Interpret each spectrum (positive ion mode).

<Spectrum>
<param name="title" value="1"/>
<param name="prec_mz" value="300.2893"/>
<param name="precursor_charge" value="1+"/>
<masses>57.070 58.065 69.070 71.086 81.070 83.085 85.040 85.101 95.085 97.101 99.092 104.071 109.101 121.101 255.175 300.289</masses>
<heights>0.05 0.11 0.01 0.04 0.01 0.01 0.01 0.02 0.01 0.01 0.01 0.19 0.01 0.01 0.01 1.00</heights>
<annotation>"C4H9+" "C3H8N+" "" "C5H11+" "" "" "" "C6H13+" "C7H11+" "" "" "C4H10NO2+ (C14H28 lost)" "" "" "" "precursor"</annotation>
</Spectrum>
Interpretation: Ion formula C18H38NO2+; adduct and structure open. Estimated probability 1.00. tR 6.0 min.
Chance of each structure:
laurcetium, CCCCCCCCCCCC[N+](C)(C)CC(=O)OCC as [M]+: 0.06
carboxymethyl-dimethyl-tetradecylazanium, CCCCCCCCCCCCCC[N+](C)(C)CC(=O)O as [M+H]+: 0.04
something else: 0.90

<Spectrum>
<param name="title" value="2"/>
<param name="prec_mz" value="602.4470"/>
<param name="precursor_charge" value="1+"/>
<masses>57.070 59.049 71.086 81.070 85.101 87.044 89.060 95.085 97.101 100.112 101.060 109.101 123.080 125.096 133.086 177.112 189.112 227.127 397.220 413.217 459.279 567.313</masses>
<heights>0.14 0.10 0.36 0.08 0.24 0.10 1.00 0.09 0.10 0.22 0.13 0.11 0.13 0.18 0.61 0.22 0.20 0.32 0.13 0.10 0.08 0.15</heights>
<annotation>"C4H9+" "C3H7O+" "C5H11+" "C6H9+" "C6H13+" "C4H7O2+" "C4H9O2+" "C7H11+" "C7H13+" "" "C5H9O2+" "C8H13+" "C8H11O+" "C8H13O+" "C6H13O3+" "C8H17O4+" "C9H17O4+" "C12H19O4+" "" "" "C20H43O11+ (C9H21N lost)" ""</annotation>
</Spectrum>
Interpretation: Ion formula C29H64NO11+; adduct and structure open. Estimated probability 1.00. tR 6.1 min.

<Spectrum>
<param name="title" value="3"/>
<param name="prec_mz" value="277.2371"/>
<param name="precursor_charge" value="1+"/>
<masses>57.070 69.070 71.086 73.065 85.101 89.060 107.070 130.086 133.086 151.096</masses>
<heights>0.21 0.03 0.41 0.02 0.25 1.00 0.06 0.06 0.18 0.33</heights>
<annotation>"C4H9+" "" "C5H11+" "" "C6H13+ (C9H20O4 lost)" "" "C4H11O3+ (C11H22O lost)" "" "" "C6H15O4+ (C9H18 lost)"</annotation>
</Spectrum>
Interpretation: Ion formula C15H33O4+; adduct and structure open. Likely class: Organooxygen compounds. Estimated probability 1.00. tR 6.1 min.

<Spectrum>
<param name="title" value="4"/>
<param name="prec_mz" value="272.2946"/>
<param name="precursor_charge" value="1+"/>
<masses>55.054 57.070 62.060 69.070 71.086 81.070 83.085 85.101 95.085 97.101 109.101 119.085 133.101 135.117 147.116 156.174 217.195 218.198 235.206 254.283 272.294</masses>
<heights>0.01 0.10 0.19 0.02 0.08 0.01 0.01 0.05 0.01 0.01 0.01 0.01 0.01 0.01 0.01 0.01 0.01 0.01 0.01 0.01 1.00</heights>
<annotation>"" "C4H9+" "C2H8NO+" "C5H9+" "C5H11+" "C6H9+ (C11H29NO lost)" "C6H11+ (C11H27NO lost)" "C6H13+ (C11H25NO lost)" "C7H11+ (C10H27NO lost)" "C7H13+ (C10H25NO lost)" "C8H13+ (C9H25NO lost)" "" "" "" "" "C10H22N+ (C7H16O lost)" "" "" "" "" "precursor"</annotation>
</Spectrum>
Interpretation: Ion C17H38NO+, likely [M+H]+ of C17H37NO; structure open. Estimated probability 0.98. tR 6.1 min.

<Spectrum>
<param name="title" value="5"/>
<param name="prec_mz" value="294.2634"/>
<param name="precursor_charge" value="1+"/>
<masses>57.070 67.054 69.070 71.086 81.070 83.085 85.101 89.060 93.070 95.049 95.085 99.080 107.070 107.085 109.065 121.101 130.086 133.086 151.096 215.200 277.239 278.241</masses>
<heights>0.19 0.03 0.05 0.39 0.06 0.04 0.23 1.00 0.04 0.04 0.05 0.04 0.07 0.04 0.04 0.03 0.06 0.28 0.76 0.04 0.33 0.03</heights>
<annotation>"C4H9+" "" "C5H9+" "C5H11+" "C6H9+" "" "C6H13+" "" "" "" "C7H11+ (C8H25NO4 lost)" "C6H11O+ (C9H25NO3 lost)" "C4H11O3+ (C11H25NO lost)" "" "" "" "" "" "C6H15O4+ (C9H21N lost)" "" "" ""</annotation>
</Spectrum>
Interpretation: Ion C15H36NO4+, likely [M+NH4]+ of C15H32O4; structure open. Likely class: Organooxygen compounds. Estimated probability 0.98. tR 6.1 min.
Chance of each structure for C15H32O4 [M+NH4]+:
2-[2-(2-nonoxyethoxy)ethoxy]ethanol, CCCCCCCCCOCCOCCOCCO: 0.44
2-[2-[2-(6-methyloctoxy)ethoxy]ethoxy]ethanol, CCC(C)CCCCCOCCOCCOCCO: 0.03
something else: 0.53

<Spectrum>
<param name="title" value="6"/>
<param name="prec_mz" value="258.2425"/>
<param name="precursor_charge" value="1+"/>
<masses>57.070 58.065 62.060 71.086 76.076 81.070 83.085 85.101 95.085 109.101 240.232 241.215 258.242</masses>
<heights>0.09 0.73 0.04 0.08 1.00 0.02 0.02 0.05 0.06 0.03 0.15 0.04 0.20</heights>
<annotation>"C4H9+" "C3H8N+" "" "C5H11+ (C10H21NO2 lost)" "C3H10NO+ (C12H22O lost)" "" "" "C6H13+ (C9H19NO2 lost)" "C7H11+ (C8H21NO2 lost)" "" "C15H30NO+ (H2O lost)" "C15H29O2+ (NH3 lost)" "precursor"</annotation>
</Spectrum>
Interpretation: Ion C15H32NO2+, likely [M+H]+ of C15H31NO2; structure open. Estimated probability 0.99. tR 6.1 min.
Chance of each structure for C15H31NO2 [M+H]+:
Lauric isopropanolamide, CCCCCCCCCCCC(=O)NCC(C)O: 0.30
N-(3-hydroxypropyl)dodecanamide, CCCCCCCCCCCC(=O)NCCCO: 0.03
something else: 0.67

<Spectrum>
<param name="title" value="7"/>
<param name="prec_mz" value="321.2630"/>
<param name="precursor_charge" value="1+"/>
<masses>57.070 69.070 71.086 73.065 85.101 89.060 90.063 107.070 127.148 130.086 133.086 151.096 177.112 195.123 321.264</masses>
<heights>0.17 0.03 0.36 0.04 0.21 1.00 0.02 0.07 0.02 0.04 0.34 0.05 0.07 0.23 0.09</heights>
<annotation>"C4H9+" "C5H9+" "C5H11+" "C4H9O+" "C6H13+" "" "" "C4H11O3+" "C9H19+ (C8H18O5 lost)" "" "" "C6H15O4+ (C11H22O lost)" "" "C8H19O5+ (C9H18 lost)" "precursor"</annotation>
</Spectrum>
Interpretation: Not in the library, but it fragments like 3,6,9,12-Tetraoxatetracosan-1-ol (CCCCCCCCCCCCOCCOCCOCCOCCO) offset by -42.0470 = -C3H6. Likely C17H36O5, observed as [M+H]+. Reads as C3H6 fewer (shorter chain). The formula is firmer than the structure. tR 6.1 min.

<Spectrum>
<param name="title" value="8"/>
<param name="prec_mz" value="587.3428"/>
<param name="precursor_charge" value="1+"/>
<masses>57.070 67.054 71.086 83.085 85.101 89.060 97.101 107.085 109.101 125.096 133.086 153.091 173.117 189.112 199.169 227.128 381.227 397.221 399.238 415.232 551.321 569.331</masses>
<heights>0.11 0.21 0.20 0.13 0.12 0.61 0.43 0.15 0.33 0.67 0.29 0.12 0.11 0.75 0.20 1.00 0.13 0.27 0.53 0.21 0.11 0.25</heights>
<annotation>"C4H9+" "C5H7+" "C5H11+" "C6H11+" "C6H13+" "C4H9O2+" "C7H13+" "C8H11+" "C8H13+" "C8H13O+" "C6H13O3+" "C9H13O2+" "C9H17O3+" "C9H17O4+" "C12H23O2+" "C12H19O4+" "C21H33O6+" "C21H33O7+ (C9H18O4 lost)" "C21H35O7+ (C9H16O4 lost)" "C21H35O8+ (C9H16O3 lost)" "C30H47O9+ (2 H2O lost)" "C30H49O10+ (H2O lost)"</annotation>
</Spectrum>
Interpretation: Ion formula C30H51O11+; adduct and structure open. This ion alone may not settle the call. Estimated probability 0.95. tR 6.1 min.

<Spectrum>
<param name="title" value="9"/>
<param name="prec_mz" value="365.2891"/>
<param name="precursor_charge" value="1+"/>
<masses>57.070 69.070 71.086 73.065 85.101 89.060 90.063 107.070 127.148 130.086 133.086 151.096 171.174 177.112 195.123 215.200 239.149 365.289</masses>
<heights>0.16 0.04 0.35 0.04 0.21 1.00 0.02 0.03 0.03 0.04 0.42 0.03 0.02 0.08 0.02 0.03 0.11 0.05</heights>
<annotation>"C4H9+" "C5H9+" "C5H11+" "C4H9O+" "C6H13+" "C4H9O2+" "" "" "C9H19+" "" "C6H13O3+" "C6H15O4+" "" "C8H17O4+ (C11H24O2 lost)" "C8H19O5+ (C11H22O lost)" "" "C10H23O6+ (C9H18 lost)" "precursor"</annotation>
</Spectrum>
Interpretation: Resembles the [M+H]+ spectrum of Laureth-5 (CCCCCCCCCCCCOCCOCCOCCOCCOCCO, m/z 407.3367); the precursor differs by -C3H6. Likely C19H40O6, observed as [M+H]+. Likely change: C3H6 fewer (shorter chain). The scaffold is a hypothesis. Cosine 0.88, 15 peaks. tR 6.1 min.

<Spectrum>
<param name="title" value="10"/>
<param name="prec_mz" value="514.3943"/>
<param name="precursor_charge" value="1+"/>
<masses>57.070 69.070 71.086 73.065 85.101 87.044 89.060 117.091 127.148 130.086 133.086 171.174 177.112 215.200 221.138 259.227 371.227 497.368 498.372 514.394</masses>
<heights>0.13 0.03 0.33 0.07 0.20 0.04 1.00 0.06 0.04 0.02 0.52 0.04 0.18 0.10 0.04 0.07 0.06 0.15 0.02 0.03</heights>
<annotation>"C4H9+" "" "C5H11+" "C4H9O+" "C6H13+" "C4H7O2+" "C4H9O2+" "C6H13O2+" "C9H19+" "" "C6H13O3+" "C11H23O+" "C8H17O4+" "C13H27O2+" "" "C15H31O3+" "C16H35O9+ (C9H21N lost)" "C25H53O9+ (NH3 lost)" "" "precursor"</annotation>
</Spectrum>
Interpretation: Ion C25H56NO9+, likely [M+NH4]+ of C25H52O9; structure open. Likely class: Organooxygen compounds. Estimated probability 0.95. tR 6.1 min.
Chance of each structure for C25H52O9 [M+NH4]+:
CCCCCCCCCOCCOCCOCCOCCOCCOCCOCCOCCO: 0.46
CC(C)CCCCCCOCCOCCOCCOCCOCCOCCOCCOCCO (in silico): 0.03
something else: 0.51

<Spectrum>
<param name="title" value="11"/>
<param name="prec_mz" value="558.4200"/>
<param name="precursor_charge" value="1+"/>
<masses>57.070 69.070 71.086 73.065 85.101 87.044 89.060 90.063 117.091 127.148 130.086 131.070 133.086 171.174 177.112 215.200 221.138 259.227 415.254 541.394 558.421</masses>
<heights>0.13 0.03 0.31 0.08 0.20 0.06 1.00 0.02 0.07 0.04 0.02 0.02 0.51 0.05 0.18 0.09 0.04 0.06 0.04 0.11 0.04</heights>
<annotation>"C4H9+" "C5H9+" "C5H11+" "C4H9O+" "C6H13+" "C4H7O2+" "C4H9O2+" "" "C6H13O2+" "C9H19+" "" "C6H11O3+" "C6H13O3+" "C11H23O+" "C8H17O4+" "C13H27O2+" "C10H21O5+" "C15H31O3+" "C18H39O10+ (C9H21N lost)" "C27H57O10+ (NH3 lost)" "precursor"</annotation>
</Spectrum>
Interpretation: Level 3: related to the [M+NH4]+ ion of Polidocanol, CCCCCCCCCCCCOCCOCCOCCOCCOCCOCCOCCOCCOCCO, with -C3H6 (-42.0470 Da). So [M+NH4]+ of C27H56O10. Probably C3H6 fewer (shorter chain); the site is not known. tR 6.1 min.

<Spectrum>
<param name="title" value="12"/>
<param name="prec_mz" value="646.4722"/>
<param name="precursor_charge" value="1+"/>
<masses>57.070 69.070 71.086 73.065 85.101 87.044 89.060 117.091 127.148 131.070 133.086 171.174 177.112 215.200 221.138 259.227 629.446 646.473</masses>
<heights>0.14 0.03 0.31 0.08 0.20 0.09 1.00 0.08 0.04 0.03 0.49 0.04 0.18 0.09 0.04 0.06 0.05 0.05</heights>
<annotation>"C4H9+" "C5H9+" "C5H11+" "C4H9O+" "C6H13+" "C4H7O2+" "C4H9O2+" "C6H13O2+" "C9H19+" "C6H11O3+" "C6H13O3+" "" "C8H17O4+" "C13H27O2+" "C10H21O5+" "C15H31O3+" "C31H65O12+ (NH3 lost)" "precursor"</annotation>
</Spectrum>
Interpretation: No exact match. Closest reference: Polidocanol, CCCCCCCCCCCCOCCOCCOCCOCCOCCOCCOCCOCCOCCO ([M+NH4]+ 600.4681), shifted by +46.0055 (+CH2O2). Ion C31H68NO12+, neutral C31H64O12. The formula is firmer than the structure. tR 6.1 min.

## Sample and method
Source given for the study: built environment
Acquired on: Q Exactive
Material: metal surface swab
Setting: teaching building
Extract: 50% ethanol
Method: C18 positive ESI Q Exactive Plus
Surface location: floor_addIfOfficeOrLab
Dataset: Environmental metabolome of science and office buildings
Tags: built environment
